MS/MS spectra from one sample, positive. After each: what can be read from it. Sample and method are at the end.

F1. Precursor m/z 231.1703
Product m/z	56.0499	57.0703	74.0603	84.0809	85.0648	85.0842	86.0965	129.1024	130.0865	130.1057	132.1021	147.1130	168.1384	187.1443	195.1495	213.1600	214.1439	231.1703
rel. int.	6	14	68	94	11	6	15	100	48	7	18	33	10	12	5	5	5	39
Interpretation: Ion C11H23N2O3+, likely [M+H]+ of C11H22N2O3; structure open. Likely class: Carboxylic acids and derivatives. Observed at 0.6 min.
Structure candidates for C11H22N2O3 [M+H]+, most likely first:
6-amino-2-(3-methylbutanoylamino)hexanoic acid, CC(C)CC(=O)NC(CCCCN)C(=O)O (11%)
other (89%)
Peak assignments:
231.1703 precursor
214.1439 C11H20NO3+ (NH3 lost)
213.1600 C11H21N2O2+ (H2O lost)
195.1495 C11H19N2O+ (2 H2O lost)
187.1443 C9H19N2O2+ (C2H4O lost)
168.1384 C10H18NO+ (CH5NO2 lost)
147.1130 C6H15N2O2+ (C5H8O lost)
132.1021 C6H14NO2+ (C5H9NO lost)
130.0865 C6H12NO2+
129.1024 C6H13N2O+
86.0965 C5H12N+
85.0648 C5H9O+
84.0809 C5H10N+
74.0603 C3H8NO+
57.0703 C4H9+
56.0499 C3H6N+

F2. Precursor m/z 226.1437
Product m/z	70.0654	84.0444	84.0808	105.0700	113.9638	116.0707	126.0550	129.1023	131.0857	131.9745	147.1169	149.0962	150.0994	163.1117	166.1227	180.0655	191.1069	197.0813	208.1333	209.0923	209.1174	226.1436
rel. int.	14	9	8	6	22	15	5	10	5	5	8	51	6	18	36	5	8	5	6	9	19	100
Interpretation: Ion formula C12H20NO3+; adduct and structure open. Observed at 0.6 min.
Peak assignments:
226.1436 precursor
209.1174 C12H17O3+ (NH3 lost)
208.1333 C12H18NO2+ (H2O lost)
191.1069 C12H15O2+ (H2O + NH3 lost)
166.1227 C10H16NO+ (C2H4O2 lost)
163.1117 C11H15O+ (CH5NO2 lost)
149.0962 C10H13O+ (C2H7NO2 lost)
147.1169 C11H15+ (CH5NO3 lost)
131.0857 C10H11+ (C2H9NO3 lost)
126.0550 C6H8NO2+
116.0707 C5H10NO2+
105.0700 C8H9+
84.0808 C5H10N+
84.0444 C4H6NO+
70.0654 C4H8N+

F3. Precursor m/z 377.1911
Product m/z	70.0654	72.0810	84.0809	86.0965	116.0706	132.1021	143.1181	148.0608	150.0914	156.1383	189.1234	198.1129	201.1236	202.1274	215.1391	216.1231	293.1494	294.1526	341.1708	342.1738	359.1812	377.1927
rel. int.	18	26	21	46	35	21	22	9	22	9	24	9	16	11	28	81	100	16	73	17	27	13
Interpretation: Ion C16H29N2O8+, likely [M+H]+ of C16H28N2O8; structure open. Likely class: Carboxylic acids and derivatives. Observed at 0.6 min.
Peak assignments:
377.1927 precursor
359.1812 C16H27N2O7+ (H2O lost)
341.1708 C16H25N2O6+ (2 H2O lost)
293.1494 C15H21N2O4+ (CH8O4 lost)
216.1231 C10H18NO4+
215.1391 C10H19N2O3+
201.1236 C9H17N2O3+
198.1129 C10H16NO3+
189.1234 C8H17N2O3+
156.1383 C9H18NO+
150.0914 C9H12NO+
148.0608 C5H10NO4+
143.1181 C7H15N2O+
132.1021 C6H14NO2+
116.0706 C5H10NO2+
86.0965 C5H12N+
84.0809 C5H10N+
72.0810 C4H10N+
70.0654 C4H8N+

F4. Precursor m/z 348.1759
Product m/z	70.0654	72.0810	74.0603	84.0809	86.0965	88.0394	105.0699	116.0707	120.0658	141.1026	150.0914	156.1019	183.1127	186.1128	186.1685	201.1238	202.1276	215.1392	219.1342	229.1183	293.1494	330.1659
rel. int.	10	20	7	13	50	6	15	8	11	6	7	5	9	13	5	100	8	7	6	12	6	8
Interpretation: Ion C14H26N3O7+, likely [M+H]+ of C14H25N3O7; structure open. Likely class: Polypeptides. Observed at 0.6 min.
Peak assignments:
330.1659 C14H24N3O6+ (H2O lost)
229.1183 C10H17N2O4+
219.1342 C9H19N2O4+
215.1392 C10H19N2O3+
201.1238 C9H17N2O3+
186.1128 C9H16NO3+
183.1127 C9H15N2O2+
156.1019 C8H14NO2+
150.0914 C9H12NO+
141.1026 C7H13N2O+
120.0658 C4H10NO3+
116.0707 C5H10NO2+
105.0699 C8H9+
88.0394 C3H6NO2+
86.0965 C5H12N+
84.0809 C5H10N+
74.0603 C3H8NO+
72.0810 C4H10N+
70.0654 C4H8N+

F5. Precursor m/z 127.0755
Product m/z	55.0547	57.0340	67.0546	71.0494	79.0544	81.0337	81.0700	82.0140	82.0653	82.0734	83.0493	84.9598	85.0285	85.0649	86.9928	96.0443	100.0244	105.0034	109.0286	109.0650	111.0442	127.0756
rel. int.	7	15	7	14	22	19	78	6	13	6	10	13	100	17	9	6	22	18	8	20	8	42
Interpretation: Ion formula C7H11O2+; adduct and structure open. Observed at 0.6 min.
Peak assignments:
127.0756 precursor
111.0442 C6H7O2+ (CH4 lost)
109.0650 C7H9O+ (H2O lost)
85.0649 C5H9O+ (C2H2O lost)
85.0285 C4H5O2+ (C3H6 lost)
83.0493 C5H7O+ (C2H4O lost)
81.0700 C6H9+ (CH2O2 lost)
81.0337 C5H5O+ (C2H6O lost)
79.0544 C6H7+ (CH4O2 lost)
71.0494 C4H7O+ (C3H4O lost)
67.0546 C5H7+ (C2H4O2 lost)
57.0340 C3H5O+ (C4H6O lost)
55.0547 C4H7+ (C3H4O2 lost)

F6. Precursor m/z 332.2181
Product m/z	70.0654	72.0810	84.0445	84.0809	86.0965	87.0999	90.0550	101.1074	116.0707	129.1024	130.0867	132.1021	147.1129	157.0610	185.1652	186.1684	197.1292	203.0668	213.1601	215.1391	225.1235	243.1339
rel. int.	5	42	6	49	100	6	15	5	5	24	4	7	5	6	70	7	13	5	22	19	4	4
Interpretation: Ion C15H30N3O5+, likely [M+H]+ of C15H29N3O5; structure open. Observed at 0.6 min.
Structure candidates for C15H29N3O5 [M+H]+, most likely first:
Leu-Val-Thr, CC(C)CC(N)C(=O)NC(C(=O)NC(C(=O)O)C(C)O)C(C)C (9%)
Ile-Val-Thr, CCC(C)C(N)C(=O)NC(C(=O)NC(C(=O)O)C(C)O)C(C)C (3%)
other (88%)
Peak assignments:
243.1339 C11H19N2O4+ (C4H11NO lost)
215.1391 C10H19N2O3+
213.1601 C11H21N2O2+
203.0668 C7H11N2O5+
197.1292 C10H17N2O2+
185.1652 C10H21N2O+
157.0610 C6H9N2O3+
147.1129 C6H15N2O2+
132.1021 C6H14NO2+
130.0867 C6H12NO2+
129.1024 C6H13N2O+
116.0707 C5H10NO2+
101.1074 C5H13N2+
90.0550 C3H8NO2+
86.0965 C5H12N+
84.0809 C5H10N+
84.0445 C4H6NO+
72.0810 C4H10N+
70.0654 C4H8N+

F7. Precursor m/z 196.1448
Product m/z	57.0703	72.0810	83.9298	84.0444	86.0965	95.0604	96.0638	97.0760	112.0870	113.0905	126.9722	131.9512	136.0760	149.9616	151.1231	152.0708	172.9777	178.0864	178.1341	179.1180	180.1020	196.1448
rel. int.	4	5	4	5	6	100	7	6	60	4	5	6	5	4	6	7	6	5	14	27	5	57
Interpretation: Ion C10H18N3O+, likely [M+H]+ of C10H17N3O; structure open. Likely class: Fatty Acyls. Observed at 0.7 min.
Peak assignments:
196.1448 precursor
179.1180 C10H15N2O+ (NH3 lost)
178.1341 C10H16N3+ (H2O lost)
151.1231 C9H15N2+ (CH3NO lost)
136.0760 C8H10NO+ (C2H8N2 lost)
112.0870 C5H10N3+ (C5H8O lost)
97.0760 C5H9N2+ (C5H9NO lost)
95.0604 C5H7N2+
86.0965 C5H12N+
84.0444 C4H6NO+
72.0810 C4H10N+
57.0703 C4H9+

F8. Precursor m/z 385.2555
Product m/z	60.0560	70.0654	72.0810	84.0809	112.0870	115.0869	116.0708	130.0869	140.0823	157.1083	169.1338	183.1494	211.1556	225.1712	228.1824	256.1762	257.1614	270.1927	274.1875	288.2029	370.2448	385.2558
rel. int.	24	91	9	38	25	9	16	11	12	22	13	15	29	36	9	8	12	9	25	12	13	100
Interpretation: Ion C17H33N6O4+, likely [M+H]+ of C17H32N6O4; structure open. Likely class: Carboxylic acids and derivatives. Observed at 0.7 min.
Peak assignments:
385.2558 precursor
288.2029 C12H26N5O3+ (C5H7NO lost)
274.1875 C11H24N5O3+
270.1927 C12H24N5O2+
257.1614 C11H21N4O3+
256.1762 C11H22N5O2+
228.1824 C10H22N5O+
225.1712 C11H21N4O+
211.1556 C10H19N4O+
183.1494 C10H19N2O+
169.1338 C9H17N2O+
157.1083 C6H13N4O+
140.0823 C6H10N3O+
130.0869 C6H12NO2+
116.0708 C5H10NO2+
115.0869 C5H11N2O+
112.0870 C5H10N3+
84.0809 C5H10N+
72.0810 C4H10N+
70.0654 C4H8N+

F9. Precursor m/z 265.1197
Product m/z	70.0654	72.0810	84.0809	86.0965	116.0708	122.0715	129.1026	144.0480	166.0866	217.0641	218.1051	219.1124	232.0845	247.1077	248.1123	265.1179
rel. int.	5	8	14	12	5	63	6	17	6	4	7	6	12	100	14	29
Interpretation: Ion formula C13H17N2O4+; adduct and structure open. Observed at 0.7 min.
Peak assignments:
265.1179 precursor
247.1077 C13H15N2O3+ (H2O lost)
232.0845 C12H12N2O3+•
219.1124 C12H15N2O2+ (CH2O2 lost)
166.0866 C9H12NO2+ (C4H5NO2 lost)
129.1026 C6H13N2O+
116.0708 C5H10NO2+
86.0965 C5H12N+
84.0809 C5H10N+
72.0810 C4H10N+
70.0654 C4H8N+

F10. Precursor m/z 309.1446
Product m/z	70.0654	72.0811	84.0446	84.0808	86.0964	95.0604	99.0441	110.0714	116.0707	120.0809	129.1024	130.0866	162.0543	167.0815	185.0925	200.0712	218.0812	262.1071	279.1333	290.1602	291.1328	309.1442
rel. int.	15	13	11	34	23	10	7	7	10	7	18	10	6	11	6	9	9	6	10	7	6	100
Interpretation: Tentative composition C15H21N2O5+. Observed at 0.7 min.
Peak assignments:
309.1442 precursor
279.1333 C14H19N2O4+ (CH2O lost)
262.1071 C14H16NO4+ (CH5NO lost)
218.0812 C12H12NO3+ (C3H9NO2 lost)
200.0712 C12H10NO2+
185.0925 C8H13N2O3+
167.0815 C8H11N2O2+
162.0543 C9H8NO2+
130.0866 C6H12NO2+
129.1024 C6H13N2O+
120.0809 C8H10N+
116.0707 C5H10NO2+
99.0441 C5H7O2+
95.0604 C5H7N2+
86.0964 C5H12N+
84.0808 C5H10N+
84.0446 C4H6NO+
72.0811 C4H10N+
70.0654 C4H8N+

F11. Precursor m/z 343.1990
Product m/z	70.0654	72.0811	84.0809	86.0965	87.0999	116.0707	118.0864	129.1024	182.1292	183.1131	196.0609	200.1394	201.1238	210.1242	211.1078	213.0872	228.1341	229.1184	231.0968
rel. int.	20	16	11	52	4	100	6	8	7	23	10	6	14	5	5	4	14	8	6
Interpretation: Ion C15H27N4O5+, likely [M+H]+ of C15H26N4O5; structure open. Observed at 0.7 min.
Structure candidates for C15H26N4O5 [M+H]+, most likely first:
Leu-Asn-Pro, CC(C)CC(N)C(=O)NC(CC(N)=O)C(=O)N1CCCC1C(=O)O (48%)
Ile-Asn-Pro, CCC(C)C(N)C(=O)NC(CC(N)=O)C(=O)N1CCCC1C(=O)O (3%)
other (49%)
Peak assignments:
231.0968 C9H15N2O5+
229.1184 C10H17N2O4+
228.1341 C10H18N3O3+
213.0872 C9H13N2O4+
211.1078 C10H15N2O3+
210.1242 C10H16N3O2+
201.1238 C9H17N2O3+
200.1394 C9H18N3O2+
196.0609 C9H10NO4+
183.1131 C9H15N2O2+
182.1292 C9H16N3O+
129.1024 C6H13N2O+
118.0864 C5H12NO2+
116.0707 C5H10NO2+
86.0965 C5H12N+
84.0809 C5H10N+
72.0811 C4H10N+
70.0654 C4H8N+

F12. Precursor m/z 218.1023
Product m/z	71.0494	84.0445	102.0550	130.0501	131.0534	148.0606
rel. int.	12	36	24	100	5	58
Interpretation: Ion C9H16NO5+, likely [M+H]+ of C9H15NO5; structure open. Likely class: Carboxylic acids and derivatives. Observed at 0.7 min.
Structure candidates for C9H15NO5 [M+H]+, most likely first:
2-(butanoylamino)pentanedioic acid, CCCC(=O)NC(CCC(=O)O)C(=O)O (44%)
other (56%)
Peak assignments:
148.0606 C5H10NO4+ (C4H6O lost)
130.0501 C5H8NO3+ (C4H8O2 lost)
102.0550 C4H8NO2+
84.0445 C4H6NO+
71.0494 C4H7O+

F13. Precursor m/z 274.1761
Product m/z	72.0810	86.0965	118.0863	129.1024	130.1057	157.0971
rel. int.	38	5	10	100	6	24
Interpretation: Ion C12H24N3O4+, likely [M+H]+ of C12H23N3O4; structure open. Observed at 0.8 min.
Structure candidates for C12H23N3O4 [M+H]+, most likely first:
Gly-Val-Val, CC(C)C(NC(=O)C(NC(=O)CN)C(C)C)C(=O)O (45%)
Val-Gly-Val, CC(C)C(N)C(=O)NCC(=O)NC(C(=O)O)C(C)C (5%)
other (50%)
Peak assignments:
157.0971 C7H13N2O2+
129.1024 C6H13N2O+
118.0863 C5H12NO2+
86.0965 C5H12N+
72.0810 C4H10N+

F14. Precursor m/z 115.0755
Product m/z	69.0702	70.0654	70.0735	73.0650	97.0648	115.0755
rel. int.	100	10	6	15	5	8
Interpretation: Ion C6H11O2+, likely [M+H]+ of C6H10O2; structure open. Likely class: Lactones. Observed at 0.8 min.
Structure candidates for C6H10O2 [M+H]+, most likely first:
Caprolactone, O=C1CCCCCO1 (22%)
5-Hexanolide, CC1CCCC(=O)O1 (5%)
Gamma-Caprolactone, CCC1CCC(=O)O1 (4%)
other (69%)
Peak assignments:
115.0755 precursor
97.0648 C6H9O+ (H2O lost)
73.0650 C4H9O+ (C2H2O lost)
69.0702 C5H9+ (CH2O2 lost)

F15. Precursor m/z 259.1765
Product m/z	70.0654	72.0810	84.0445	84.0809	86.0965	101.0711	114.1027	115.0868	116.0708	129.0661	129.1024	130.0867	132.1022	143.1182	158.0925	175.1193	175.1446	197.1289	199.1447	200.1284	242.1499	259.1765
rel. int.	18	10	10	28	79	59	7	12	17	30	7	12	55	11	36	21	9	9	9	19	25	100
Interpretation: Ion C11H23N4O3+, likely [M+H]+ of C11H22N4O3; structure open. Likely class: Carboxylic acids and derivatives. Observed at 0.8 min.
Peak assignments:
259.1765 precursor
242.1499 C11H20N3O3+ (NH3 lost)
200.1284 C10H18NO3+ (CH5N3 lost)
199.1447 C10H19N2O2+ (CH4N2O lost)
197.1289 C10H17N2O2+ (CH6N2O lost)
175.1446 C8H19N2O2+ (C3H4N2O lost)
175.1193 C6H15N4O2+ (C5H8O lost)
158.0925 C6H12N3O2+
143.1182 C7H15N2O+
132.1022 C6H14NO2+
130.0867 C6H12NO2+
129.1024 C6H13N2O+
129.0661 C5H9N2O2+
116.0708 C5H10NO2+
115.0868 C5H11N2O+
114.1027 C5H12N3+
101.0711 C4H9N2O+
86.0965 C5H12N+
84.0809 C5H10N+
84.0445 C4H6NO+
72.0810 C4H10N+
70.0654 C4H8N+

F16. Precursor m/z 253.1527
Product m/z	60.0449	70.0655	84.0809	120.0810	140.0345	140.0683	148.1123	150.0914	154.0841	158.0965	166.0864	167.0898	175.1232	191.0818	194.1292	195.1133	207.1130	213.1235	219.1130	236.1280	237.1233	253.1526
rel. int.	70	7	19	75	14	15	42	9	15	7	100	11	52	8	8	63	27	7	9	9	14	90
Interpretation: Ion C11H22N2NaO3+, likely [M+Na]+ of C11H22N2O3; structure open. Likely class: Carboxylic acids and derivatives. Observed at 0.8 min.
Structure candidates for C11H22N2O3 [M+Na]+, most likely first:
ValylIsoleucine, CCC(C)C(NC(=O)C(N)C(C)C)C(=O)O (5%)
Valylleucine, CC(C)CC(NC(=O)C(N)C(C)C)C(=O)O (4%)
H-Ile-Val-OH, CCC(C)C(N)C(=O)NC(C(=O)O)C(C)C (3%)
Leucylvaline, CC(C)CC(N)C(=O)NC(C(=O)O)C(C)C (3%)
other (85%)
Peak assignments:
253.1526 precursor
175.1232 C11H15N2+ (H7NaO3 lost)
166.0864 C9H12NO2+ (C2H10NNaO lost)
158.0965 C11H12N+ (H10NNaO3 lost)
154.0841 C6H13NNaO2+ (C5H9NO lost)
150.0914 C9H12NO+
148.1123 C10H14N+
140.0683 C5H11NNaO2+
120.0810 C8H10N+
84.0809 C5H10N+
70.0655 C4H8N+
60.0449 C2H6NO+

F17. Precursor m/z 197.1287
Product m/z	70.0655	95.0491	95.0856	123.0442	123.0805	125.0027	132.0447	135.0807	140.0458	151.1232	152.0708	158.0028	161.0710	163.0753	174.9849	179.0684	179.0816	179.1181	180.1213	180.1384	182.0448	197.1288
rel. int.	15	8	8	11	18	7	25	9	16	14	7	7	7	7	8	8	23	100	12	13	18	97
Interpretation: Ion formula C10H17N2O2+; adduct and structure open. Observed at 0.8 min.
Peak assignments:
197.1288 precursor
179.1181 C10H15N2O+ (H2O lost)
152.0708 C8H10NO2+ (C2H7N lost)
151.1232 C9H15N2+ (CH2O2 lost)
135.0807 C9H11O+ (CH6N2O lost)
123.0805 C8H11O+ (C2H6N2O lost)
123.0442 C7H7O2+ (C3H10N2 lost)
95.0856 C7H11+
95.0491 C6H7O+
70.0655 C4H8N+

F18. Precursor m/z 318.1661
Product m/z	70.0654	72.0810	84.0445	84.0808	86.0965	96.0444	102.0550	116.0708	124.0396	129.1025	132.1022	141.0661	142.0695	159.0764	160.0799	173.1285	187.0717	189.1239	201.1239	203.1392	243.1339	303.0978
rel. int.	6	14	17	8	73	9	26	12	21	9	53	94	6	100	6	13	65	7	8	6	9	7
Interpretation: Ion C13H24N3O6+, likely [M+H]+ of C13H23N3O6; structure open. Observed at 0.8 min.
Peak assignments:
243.1339 C11H19N2O4+ (C2H5NO2 lost)
203.1392 C9H19N2O3+
201.1239 C9H17N2O3+
189.1239 C8H17N2O3+
187.0717 C7H11N2O4+
173.1285 C8H17N2O2+
159.0764 C6H11N2O3+
141.0661 C6H9N2O2+
132.1022 C6H14NO2+
129.1025 C6H13N2O+
124.0396 C6H6NO2+
116.0708 C5H10NO2+
102.0550 C4H8NO2+
96.0444 C5H6NO+
86.0965 C5H12N+
84.0808 C5H10N+
84.0445 C4H6NO+
72.0810 C4H10N+
70.0654 C4H8N+

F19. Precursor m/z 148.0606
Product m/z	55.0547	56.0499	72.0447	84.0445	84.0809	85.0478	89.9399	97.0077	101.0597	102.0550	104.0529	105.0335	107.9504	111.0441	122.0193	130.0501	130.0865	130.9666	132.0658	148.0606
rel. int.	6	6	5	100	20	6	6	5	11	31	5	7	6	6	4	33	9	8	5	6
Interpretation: Ion formula C5H10NO4+; adduct and structure open. Likely class: Carboxylic acids and derivatives. Observed at 0.8 min.
Peak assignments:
148.0606 precursor
130.0501 C5H8NO3+ (H2O lost)
102.0550 C4H8NO2+ (CH2O2 lost)
84.0445 C4H6NO+ (CH2O2 + H2O lost)
72.0447 C3H6NO+ (C2H4O3 lost)
56.0499 C3H6N+ (C2H4O4 lost)
55.0547 C4H7+ (CH3NO4 lost)

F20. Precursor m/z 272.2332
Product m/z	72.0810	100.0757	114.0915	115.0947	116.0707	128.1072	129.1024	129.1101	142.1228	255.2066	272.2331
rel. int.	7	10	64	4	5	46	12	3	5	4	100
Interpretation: Ion formula C14H30N3O2+; adduct and structure open. Observed at 0.9 min.
Peak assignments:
272.2331 precursor
255.2066 C14H27N2O2+ (NH3 lost)
142.1228 C8H16NO+
129.1024 C6H13N2O+
128.1072 C7H14NO+
116.0707 C5H10NO2+
114.0915 C6H12NO+
100.0757 C5H10NO+
72.0810 C4H10N+

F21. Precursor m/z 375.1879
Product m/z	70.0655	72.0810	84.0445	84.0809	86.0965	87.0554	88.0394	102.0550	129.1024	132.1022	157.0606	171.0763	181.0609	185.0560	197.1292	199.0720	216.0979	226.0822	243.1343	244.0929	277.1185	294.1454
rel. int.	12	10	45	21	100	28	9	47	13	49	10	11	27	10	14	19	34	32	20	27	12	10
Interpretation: Ion C15H27N4O7+, likely [M+H]+ of C15H26N4O7; structure open. Observed at 0.9 min.
Structure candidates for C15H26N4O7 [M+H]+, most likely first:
Asn-Glu-Ile, CCC(C)C(NC(=O)C(CCC(=O)O)NC(=O)C(N)CC(N)=O)C(=O)O (9%)
Asn-Glu-Leu, CC(C)CC(NC(=O)C(CCC(=O)O)NC(=O)C(N)CC(N)=O)C(=O)O (6%)
other (85%)
Peak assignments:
294.1454 C14H20N3O4+ (CH7NO3 lost)
277.1185 C14H17N2O4+ (CH10N2O3 lost)
244.0929 C9H14N3O5+
243.1343 C11H19N2O4+
226.0822 C9H12N3O4+
216.0979 C8H14N3O4+
199.0720 C8H11N2O4+
197.1292 C10H17N2O2+
185.0560 C7H9N2O4+
181.0609 C8H9N2O3+
171.0763 C7H11N2O3+
157.0606 C6H9N2O3+
132.1022 C6H14NO2+
129.1024 C6H13N2O+
102.0550 C4H8NO2+
88.0394 C3H6NO2+
87.0554 C3H7N2O+
86.0965 C5H12N+
84.0809 C5H10N+
84.0445 C4H6NO+
72.0810 C4H10N+
70.0655 C4H8N+

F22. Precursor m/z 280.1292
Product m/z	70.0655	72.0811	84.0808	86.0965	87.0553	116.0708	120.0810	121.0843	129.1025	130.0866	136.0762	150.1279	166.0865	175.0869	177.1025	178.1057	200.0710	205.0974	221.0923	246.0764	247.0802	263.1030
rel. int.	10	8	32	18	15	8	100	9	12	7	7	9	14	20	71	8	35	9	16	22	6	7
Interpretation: Ion C13H18N3O4+, likely [M+H]+ of C13H17N3O4; structure open. Likely class: Carboxylic acids and derivatives. Observed at 0.9 min.
Structure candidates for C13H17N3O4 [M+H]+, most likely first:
asparaginyl-phenylalanine, NC(=O)CC(N)C(=O)NC(Cc1ccccc1)C(=O)O (12%)
Gly-Phe-Gly, NCC(=O)NC(Cc1ccccc1)C(=O)NCC(=O)O (5%)
other (83%)
Peak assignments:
263.1030 C13H15N2O4+ (NH3 lost)
221.0923 C11H13N2O3+ (C2H5NO lost)
205.0974 C11H13N2O2+ (C2H5NO2 lost)
200.0710 C12H10NO2+ (CH8N2O2 lost)
177.1025 C10H13N2O+
175.0869 C10H11N2O+
166.0865 C9H12NO2+
150.1279 C10H16N+
136.0762 C8H10NO+
130.0866 C6H12NO2+
129.1025 C6H13N2O+
120.0810 C8H10N+
116.0708 C5H10NO2+
87.0553 C3H7N2O+
86.0965 C5H12N+
84.0808 C5H10N+
72.0811 C4H10N+
70.0655 C4H8N+

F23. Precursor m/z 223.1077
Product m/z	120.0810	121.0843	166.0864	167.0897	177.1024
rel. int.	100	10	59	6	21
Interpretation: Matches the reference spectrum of Glycyl-L-phenylalanine. Formula C11H14N2O3, ion [M+H]+, structure NCC(=O)NC(Cc1ccccc1)C(=O)O. Compound class: Organic acids and derivatives / Carboxylic acids and derivatives. Observed at 0.9 min.
Peak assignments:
177.1024 C10H13N2O+ (CH2O2 lost)
166.0864 C9H12NO2+ from *NC(Cc1ccccc1)C(=O)O
120.0810 C8H10N+ phenylalanine immonium

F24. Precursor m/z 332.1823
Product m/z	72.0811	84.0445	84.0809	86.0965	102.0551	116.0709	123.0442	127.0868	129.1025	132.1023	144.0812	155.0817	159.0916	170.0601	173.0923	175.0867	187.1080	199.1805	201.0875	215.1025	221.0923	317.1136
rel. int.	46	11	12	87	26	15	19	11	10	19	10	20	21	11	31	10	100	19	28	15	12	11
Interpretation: Ion C14H26N3O6+, likely [M+H]+ of C14H25N3O6; structure open. Observed at 1.0 min.
Structure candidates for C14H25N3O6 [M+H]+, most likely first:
Asp-Val-Val, CC(C)C(NC(=O)C(NC(=O)C(N)CC(=O)O)C(C)C)C(=O)O (14%)
other (86%)
Peak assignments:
221.0923 C11H13N2O3+
215.1025 C9H15N2O4+
201.0875 C8H13N2O4+
199.1805 C11H23N2O+
187.1080 C8H15N2O3+
175.0867 C10H11N2O+
173.0923 C7H13N2O3+
170.0601 C11H8NO+
159.0916 C10H11N2+
155.0817 C7H11N2O2+
144.0812 C10H10N+
132.1023 C6H14NO2+
129.1025 C6H13N2O+
127.0868 C6H11N2O+
123.0442 C7H7O2+
116.0709 C5H10NO2+
102.0551 C4H8NO2+
86.0965 C5H12N+
84.0809 C5H10N+
84.0445 C4H6NO+
72.0811 C4H10N+

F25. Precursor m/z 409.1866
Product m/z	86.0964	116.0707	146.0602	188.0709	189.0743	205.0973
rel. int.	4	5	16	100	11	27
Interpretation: Ion formula C22H25N4O4+; adduct and structure open. Likely class: Indoles and derivatives. Observed at 1.0 min.
Structure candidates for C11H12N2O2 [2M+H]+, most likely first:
Tryptophan, NC(Cc1c[nH]c2ccccc12)C(=O)O (30%)
other (70%)
Peak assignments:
205.0973 C11H13N2O2+
188.0709 C11H10NO2+
146.0602 C9H8NO+
116.0707 C5H10NO2+
86.0964 C5H12N+

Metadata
Species: Homo sapiens
MS platform: Q Exactive
Study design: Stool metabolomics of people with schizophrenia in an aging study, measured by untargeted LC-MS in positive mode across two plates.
Material: stool
Method: positive mode, Q Exactive
Clinical group: schizophrenia
Study: Schizophrenia and aging study
Repository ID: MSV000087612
